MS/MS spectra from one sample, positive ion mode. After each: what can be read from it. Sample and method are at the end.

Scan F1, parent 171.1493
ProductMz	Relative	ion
55.055	9	C4H7+
64.910	1
69.070	2
72.045	85	C3H6NO+ loss of C6H13N
83.086	25	C6H11+ loss of C3H8N2O
89.071	100	C3H9N2O+ loss of C6H10
148.977	3
171.149	82	C9H19N2O+ precursor
C9H19N2O+; most likely C9H18N2O as [M+H]+. No structure assigned. (p = 0.91). It comes off at 393 s.
Structure candidates for C9H18N2O [M+H]+, most likely first: 3-Cyclohexyl-1,1-dimethylurea, CN(C)C(=O)NC1CCCCC1: 0.28; not listed: 0.72

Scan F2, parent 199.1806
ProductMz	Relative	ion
55.055	2
69.070	2
72.045	5	C3H6NO+
73.106	1
74.097	100	C4H12N+
83.086	7	C6H11+
100.076	27	C5H10NO+ loss of C6H13N
117.102	2
193.947	2
194.943	3
199.181	24	C11H23N2O+ precursor
Ion formula C11H23N2O+; adduct and structure open. Likely class: Organic carbonic acids and derivatives. Possibly formed in the source. (p = 1.00). It comes off at 399 s.

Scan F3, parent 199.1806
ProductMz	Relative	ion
55.055	3
69.070	5	C5H9+
71.900	2
72.045	7	C3H6NO+
74.097	100	C4H12N+
83.086	8	C6H11+
100.076	28	C5H10NO+ loss of C6H13N
117.102	3
157.102	3
171.116	1
194.944	6
199.180	27	C11H23N2O+ precursor
C11H23N2O+; most likely C11H22N2O as [M+H]+. No structure assigned. Likely class: Organic carbonic acids and derivatives. (p = 0.96). It comes off at 416 s.
Structure candidates for C11H22N2O [M+H]+, most likely first: 3-cyclohexyl-1,1-diethylurea, CCN(CC)C(=O)NC1CCCCC1: 0.20; not listed: 0.80

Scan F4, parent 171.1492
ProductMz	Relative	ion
55.055	10	C4H7+
69.070	3
72.045	82	C3H6NO+ loss of C6H13N
81.070	1
83.086	23	C6H11+ loss of C3H8N2O
89.071	100	C3H9N2O+ loss of C6H10
93.070	1
111.881	1
144.122	1
148.977	3
171.149	91	C9H19N2O+ precursor
C9H19N2O+; most likely C9H18N2O as [M+H]+. No structure assigned. (p = 0.91). It comes off at 398 s.
Structure candidates for C9H18N2O [M+H]+, most likely first: 3-Cyclohexyl-1,1-dimethylurea, CN(C)C(=O)NC1CCCCC1: 0.28; not listed: 0.72

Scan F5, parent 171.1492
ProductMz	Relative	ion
55.055	8	C4H7+
69.070	3
72.045	83	C3H6NO+ loss of C6H13N
83.086	27	C6H11+ loss of C3H8N2O
89.071	100	C3H9N2O+ loss of C6H10
107.086	1
107.950	2
126.877	1
135.117	2
148.977	4
156.094	2
169.055	1
171.149	93	C9H19N2O+ precursor
C9H19N2O+; most likely C9H18N2O as [M+H]+. No structure assigned. (p = 0.90). It comes off at 416 s.
Structure candidates for C9H18N2O [M+H]+, most likely first: 3-Cyclohexyl-1,1-dimethylurea, CN(C)C(=O)NC1CCCCC1: 0.28; not listed: 0.72

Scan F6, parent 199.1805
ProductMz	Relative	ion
55.055	2
65.011	2
69.071	3
72.045	5	C3H6NO+
74.097	100	C4H12N+
83.086	7	C6H11+
100.076	31	C5H10NO+ loss of C6H13N
117.102	2
141.100	2
194.943	7
199.180	24	C11H23N2O+ precursor
Ion formula C11H23N2O+; adduct and structure open. Likely class: Organic carbonic acids and derivatives. Possibly formed in the source. (p = 1.00). It comes off at 388 s.

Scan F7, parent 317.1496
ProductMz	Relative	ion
88.957	4
134.060	6	C8H8NO+
136.076	6	C8H10NO+
138.984	5
148.076	100	C9H10NO+
166.086	77	C9H12NO2+
176.073	7
194.081	69	C10H12NO3+
218.257	10
229.134	6	C14H17N2O+ loss of C3H4O3
257.129	7	C15H17N2O2+ loss of C2H4O2
271.145	11	C16H19N2O2+ loss of CH2O2
301.276	4
C17H21N2O4+; most likely C17H20N2O4 as [M+H]+. No structure assigned. (p = 0.84). It comes off at 402 s.
Structure candidates for C17H20N2O4 [M+H]+, most likely first: Cc1c(C=O)[nH]c(Cc2[nH]c(C=O)c(C)c2CCC(=O)O)c1C (in silico): 0.13; Cc1c(C=O)[nH]c(Cc2[nH]c(C=O)c(CCC(=O)O)c2C)c1C (in silico): 0.03; not listed: 0.84

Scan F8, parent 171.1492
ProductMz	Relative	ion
55.055	11	C4H7+
69.070	2
72.045	86	C3H6NO+ loss of C6H13N
83.086	25	C6H11+ loss of C3H8N2O
89.071	100	C3H9N2O+ loss of C6H10
148.977	4
171.149	90	C9H19N2O+ precursor
C9H19N2O+; most likely C9H18N2O as [M+H]+. No structure assigned. (p = 0.91). It comes off at 404 s.
Structure candidates for C9H18N2O [M+H]+, most likely first: 3-Cyclohexyl-1,1-dimethylurea, CN(C)C(=O)NC1CCCCC1: 0.28; not listed: 0.72

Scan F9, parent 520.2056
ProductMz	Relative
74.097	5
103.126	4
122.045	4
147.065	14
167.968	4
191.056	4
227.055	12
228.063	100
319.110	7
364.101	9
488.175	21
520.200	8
Unassigned. It comes off at 415 s.

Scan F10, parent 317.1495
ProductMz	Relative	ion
106.066	4	C7H8N+
116.862	4
134.060	8	C8H8NO+
135.068	4
136.076	23	C8H10NO+
148.076	86	C9H10NO+
149.084	6
166.086	71	C9H12NO2+
174.091	8	C11H12NO+
176.070	9	C10H10NO2+
182.049	22
194.081	100	C10H12NO3+
221.260	4
225.770	3
229.133	12
257.127	6
271.145	9	C16H19N2O2+ loss of CH2O2
299.087	4
303.331	4
C17H21N2O4+; most likely C17H20N2O4 as [M+H]+. No structure assigned. (p = 0.85). It comes off at 411 s.
Structure candidates for C17H20N2O4 [M+H]+, most likely first: Cc1c(C=O)[nH]c(Cc2[nH]c(C=O)c(C)c2CCC(=O)O)c1C (in silico): 0.13; Cc1c(C=O)[nH]c(Cc2[nH]c(C=O)c(CCC(=O)O)c2C)c1C (in silico): 0.03; not listed: 0.84

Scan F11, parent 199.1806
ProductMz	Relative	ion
55.055	2
58.923	1
69.070	2
72.045	8	C3H6NO+
74.097	100	C4H12N+
83.086	9	C6H11+
84.089	2
100.076	30	C5H10NO+ loss of C6H13N
117.102	3
157.102	2
193.946	2
194.943	7
199.180	25	C11H23N2O+ precursor
Ion formula C11H23N2O+; adduct and structure open. Likely class: Organic carbonic acids and derivatives. Possibly formed in the source. (p = 1.00). It comes off at 394 s.

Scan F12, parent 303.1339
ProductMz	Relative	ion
122.061	2
138.092	2
204.989	2
212.107	6	C14H14NO+ loss of C2H5NO3
214.123	5	C14H16NO+ loss of C2H3NO3
215.082	7	C12H11N2O2+ loss of C4H8O2
219.911	4
228.090	7
229.098	6	C13H13N2O2+ loss of C3H6O2
229.134	23	C14H17N2O+ loss of C2H2O3
239.117	2
240.102	3
242.106	3
243.113	29	C14H15N2O2+ loss of C2H4O2
257.129	100	C15H17N2O2+ loss of CH2O2
285.123	75	C16H17N2O3+ loss of H2O
303.133	7	C16H19N2O4+ precursor
C16H19N2O4+; most likely C16H18N2O4 as [M+H]+. No structure assigned. (p = 0.97). It comes off at 412 s.
Structure candidates for C16H18N2O4 [M+H]+, most likely first: C=CC1=C(C)C(=CC2=C(C)C(CCC(=O)O)C(=O)N2)NC1=O: 0.22; C=CC1=C(C)C(=O)NC1=CC1=C(C)C(CCC(=O)O)C(=O)N1: 0.22; not listed: 0.56

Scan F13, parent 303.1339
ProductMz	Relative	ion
55.054	3
64.997	3
66.073	3
96.022	3
212.108	4	C14H14NO+ loss of C2H5NO3
227.951	4
228.089	4
229.134	26	C14H17N2O+ loss of C2H2O3
243.114	4
257.128	100	C15H17N2O2+ loss of CH2O2
285.122	11
303.132	9	C16H19N2O4+ precursor
C16H19N2O4+; most likely C16H18N2O4 as [M+H]+. No structure assigned. (p = 0.92). It comes off at 406 s.
Structure candidates for C16H18N2O4 [M+H]+, most likely first: C=CC1=C(C)C(=CC2=C(C)C(CCC(=O)O)C(=O)N2)NC1=O: 0.10; CCC1=C(C)C(=O)NC1=CC1=NC(=O)C(CCC(=O)O)=C1C (in silico): 0.07; not listed: 0.83

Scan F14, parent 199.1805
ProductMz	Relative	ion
55.055	3
69.070	3
72.045	7	C3H6NO+
74.097	100	C4H12N+
83.086	6	C6H11+
100.076	31	C5H10NO+ loss of C6H13N
117.102	3
157.102	2
194.943	6
199.181	24	C11H23N2O+ precursor
C11H23N2O+; most likely C11H22N2O as [M+H]+. No structure assigned. (p = 0.96). It comes off at 410 s.
Structure candidates for C11H22N2O [M+H]+, most likely first: 3-cyclohexyl-1,1-diethylurea, CCN(CC)C(=O)NC1CCCCC1: 0.20; not listed: 0.80

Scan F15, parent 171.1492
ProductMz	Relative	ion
55.055	10	C4H7+
72.045	83	C3H6NO+ loss of C6H13N
83.086	24	C6H11+ loss of C3H8N2O
89.071	100	C3H9N2O+ loss of C6H10
148.977	3
171.149	84	C9H19N2O+ precursor
C9H19N2O+; most likely C9H18N2O as [M+H]+. No structure assigned. (p = 0.91). It comes off at 387 s.
Structure candidates for C9H18N2O [M+H]+, most likely first: 3-Cyclohexyl-1,1-dimethylurea, CN(C)C(=O)NC1CCCCC1: 0.28; not listed: 0.72

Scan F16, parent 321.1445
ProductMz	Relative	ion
50.901	4
74.097	8	C4H12N+
110.921	4
138.055	4	C7H8NO2+
138.091	8	C8H12NO+
164.071	5	C9H10NO2+
166.049	9	C8H8NO3+
177.153	4
190.086	31	C11H12NO2+
216.102	18	C13H14NO2+
230.117	22	C14H16NO2+ loss of C2H5NO3
258.112	100	C15H16NO3+ loss of CH5NO2
275.137	6
276.126	4
286.108	18	C16H16NO4+ loss of H2O + NH3
304.119	47	C16H18NO5+ loss of NH3
Ion formula C16H21N2O5+; adduct and structure open. (p = 1.00). It comes off at 413 s.

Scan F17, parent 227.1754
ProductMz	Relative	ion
69.070	7	C5H9+
74.062	4
86.097	100	C5H12N+
90.977	11
114.091	14	C6H12NO+
154.159	22	C10H20N+ loss of C2H3NO2
182.153	16
199.180	12	C11H23N2O+ loss of CO
224.241	5
227.177	27	C12H23N2O2+ precursor
C12H23N2O2+; most likely C12H22N2O2 as [M+H]+. No structure assigned. (p = 0.97). It comes off at 391 s.
Structure candidates for C12H22N2O2 [M+H]+, most likely first: Cyclo(L-leucyl-leucyl), CC(C)CC1NC(=O)C(CC(C)C)NC1=O: 0.51; Cyclo-(Leu-Ile), CCC(C)C1N=C(O)C(CC(C)C)N=C1O: 0.04; not listed: 0.45

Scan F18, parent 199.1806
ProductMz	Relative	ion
55.055	3
59.050	2
63.053	1
69.071	3
72.045	7	C3H6NO+
74.097	100	C4H12N+
83.086	8	C6H11+
100.076	32	C5H10NO+ loss of C6H13N
127.838	2
194.943	6
199.181	25	C11H23N2O+ precursor
C11H23N2O+; most likely C11H22N2O as [M+H]+. No structure assigned. Likely class: Organic carbonic acids and derivatives. (p = 0.96). It comes off at 405 s.
Structure candidates for C11H22N2O [M+H]+, most likely first: 3-cyclohexyl-1,1-diethylurea, CCN(CC)C(=O)NC1CCCCC1: 0.20; not listed: 0.80

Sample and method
Organism: Desmonostoc sp. PCC 7906
Acquired on: Q Exactive HF
Extract: solid-phase extraction of supernatant
Method: C18 reverse phase, positive ESI, Q Exactive HF
Material: culture supernatant (SPE)
Project: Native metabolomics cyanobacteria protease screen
